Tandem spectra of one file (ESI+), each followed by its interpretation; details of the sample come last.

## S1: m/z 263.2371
strong (>30%): 263.237 [C18H31O+ (precursor)] 95.086 [C7H11+] 81.070 [C6H9+] 67.054 [C5H7+] 245.227 109.101 [C8H13+]
medium (5-30%): 93.070 [C7H9+] 107.086 [C8H11+] 79.054 [C6H7+] 133.101 [C10H13+]
-> [M+H-H2O]+ of FA 18:2, C18H32O2; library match, given at the level the spectrum supports. Class: fatty acid. Retention 2.0 min.

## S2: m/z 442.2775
strong (>30%): 70.065 [C4H8N+] 442.277 [C19H36N7O5+ (precursor)]
medium (5-30%): 86.096 [C5H12N+] 255.145 [C11H19N4O3+] 143.118 [C7H15N2O+] 140.082 [C6H10N3O+] 175.119 [C6H15N4O2+] 115.087 [C5H11N2O+] 158.092 [C6H12N3O2+] 84.081 [C5H10N+]
-> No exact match. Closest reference: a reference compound, CCC(C)C(N)C(=O)N1CCCC1C(=O)NC(CCCN=C(N)N)C(=O)O ([M+H]+ 385.2558), shifted by +57.0215 (+C2H3NO). Formula C19H35N7O5, [M+H]+. The scaffold is a hypothesis. Retention 2.2 min.

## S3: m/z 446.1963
strong (>30%): 76.022 [C2H6NS+] 179.049 139.112 [C9H15O+] 162.022 [C5H8NO3S+] 308.091 [C10H18N3O6S+] 84.044 [C4H6NO+]
medium (5-30%): 83.049 [C5H7O+] 116.017 [C4H6NOS+] 233.059 130.050 [C5H8NO3+]
-> Level 3: related to the [M+H]+ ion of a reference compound, CC(C)=CCCC(C)=CCNC(CCC(=O)NC(CS)C(=O)NCC(=O)O)C(=O)O, with +O -CH2 (+1.9793 Da). That gives C19H31N3O7S ([M+H]+). The scaffold is a hypothesis. Retention 2.4 min.

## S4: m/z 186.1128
strong (>30%): 140.107 [C8H14NO+] 186.113 [C9H16NO3+ (precursor)]
medium (5-30%): 84.081 [C5H10N+] 122.096 84.044 [C4H6NO+] 80.049 70.029 [C3H4NO+] 86.096 [C5H12N+] 72.044 [C3H6NO+] 98.060 [C5H8NO+]
-> Level 3: related to the [M+H]+ ion of 2-methyl-2-(piperidin-1-yl)propanoic acid, CC(C)(C(=O)O)N1CCCCC1, with +O -H2 (+13.9793 Da). That gives C9H15NO3 ([M+H]+). The link is tentative. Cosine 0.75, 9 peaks. Retention 2.4 min.

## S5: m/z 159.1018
strong (>30%): 57.070 [C4H9+] 159.102 [C8H15O3+ (precursor)] 85.065 [C5H9O+] 57.034 [C3H5O+]
medium (5-30%): 103.075 [C5H11O2+] 55.935 128.951 131.086 72.044 95.086 [C7H11+]
-> The ion is C8H15O3+. Confidence 0.99. Retention 2.4 min.
Chance of each structure: 3-oxopropyl 3-methylbutanoate, CC(C)CC(=O)OCCC=O as [M+H]+, p=18%; 3-(3-methylbutyryl)-glycerol, CC(C)CC(=O)OCC(O)CO as [M+H-H2O]+, p=7%; pentanoic acid 2,3-dihydroxy-propyl ester, CCCCC(=O)OCC(O)CO as [M+H-H2O]+, p=5%; none of these, p=70%

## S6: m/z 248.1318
strong (>30%): 159.084 [C8H15OS+] 122.027 [C3H8NO2S+] 127.112 [C8H15O+]
medium (5-30%): 67.054 [C5H7+] 109.101 [C8H13+] 57.034 [C3H5O+] 89.005 [C3H5OS+] 76.022 [C2H6NS+] 85.028 [C4H5O2+] 69.070 [C5H9+]
-> C11H22NO3S+; most likely C11H21NO3S as [M+H]+. No structure assigned. Class: Carboxylic acids and derivatives. Confidence 0.99. Retention 2.5 min.
Chance of each structure for C11H21NO3S [M+H]+: CCCCCC(=O)CCSCC(N)C(=O)O (in silico), p=16%; none of these, p=84%

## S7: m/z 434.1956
strong (>30%): 287.142 [C13H23N2O3S+] 159.084 [C8H15OS+] 76.022 [C2H6NS+] 179.048
medium (5-30%): 162.022 [C5H8NO3S+] 127.112 [C8H15O+] 84.044 [C4H6NO+] 202.126 [C10H20NOS+] 359.163 [C16H27N2O5S+] 67.054 [C5H7+]
-> C18H32N3O7S+; most likely C18H31N3O7S as [M+H]+. No structure assigned. Class: Carboxylic acids and derivatives. Confidence 0.97. Retention 2.5 min.
Chance of each structure for C18H31N3O7S [M+H]+: CCCCCC(=O)CCSCC(NC(=O)CCC(N)C(=O)O)C(=O)NCC(=O)O (in silico), p=21%; none of these, p=79%

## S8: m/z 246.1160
strong (>30%): 246.116 [C11H20NO3S+ (precursor)] 154.123 [C9H16NO+] 142.123 [C8H16NO+] 228.105 [C11H18NO2S+] 58.995 [C2H3S+]
medium (5-30%): 86.060 [C4H8NO+] 205.131 86.990 [C3H3OS+] 200.110 [C10H18NOS+] 218.121 [C10H20NO2S+]
-> The ion is C11H20NO3S+. Class: Carboxylic acids and derivatives. Confidence 0.98. Retention 2.6 min.

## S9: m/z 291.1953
strong (>30%): 291.196 [C18H27O3+ (precursor)] 135.080 [C9H11O+] 109.065 [C7H9O+] 273.185 [C18H25O2+] 79.054 [C6H7+] 91.054 [C7H7+]
medium (5-30%): 81.070 [C6H9+] 93.070 [C7H9+] 105.070 [C8H9+] 67.054 [C5H7+]
-> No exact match. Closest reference: FA 18:3;O2 ([M+H-H2O]+ 293.2111), shifted by -2.0157 (-H2). That gives C18H27O3+. The formula is firmer than the structure. Retention 2.7 min.

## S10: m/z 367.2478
strong (>30%): 165.128 [C11H17O+] 91.054 [C7H7+] 105.070 [C8H9+] 121.065 [C8H9O+] 331.226 [C21H31O3+] 111.044 [C6H7O2+] 81.070 [C6H9+] 93.070 [C7H9+] 55.055 [C4H7+] 349.237 [C21H33O4+]
-> C21H35O5+; most likely C21H34O5 as [M+H]+. No structure assigned. Confidence 0.82. Retention 2.7 min.

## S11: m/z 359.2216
strong (>30%): 91.054 [C7H7+] 105.070 [C8H9+] 359.222 [C22H31O4+ (precursor)] 93.070 [C7H9+] 131.086 [C10H11+] 79.054 [C6H7+] 117.070 [C9H9+] 119.086 [C9H11+] 341.211 [C22H29O3+] 81.070 [C6H9+]
-> The ion is C22H31O4+. Confidence 1.00. Retention 2.7 min.

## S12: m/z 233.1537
strong (>30%): 81.034 [C5H5O+] 151.112 [C10H15O+] 233.154 [C15H21O2+ (precursor)] 95.049 [C6H7O+] 69.070 [C5H9+]
medium (5-30%): 67.054 [C5H7+] 81.070 [C6H9+] 131.086 [C10H11+] 117.070 [C9H9+] 53.039 [C4H5+]
-> The ion is C15H21O2+. Confidence 0.99. Retention 2.7 min.

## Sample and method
Source: Mus musculus
Mass spectrometer: Q Exactive
Material: large intestine tissue
Time: 89 days post infection
Setting: 5 cm from anus
Treatment: uninfected control
Health: healthy
Method: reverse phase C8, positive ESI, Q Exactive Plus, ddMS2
Study: Mice GIMap Large-Intestine Positive
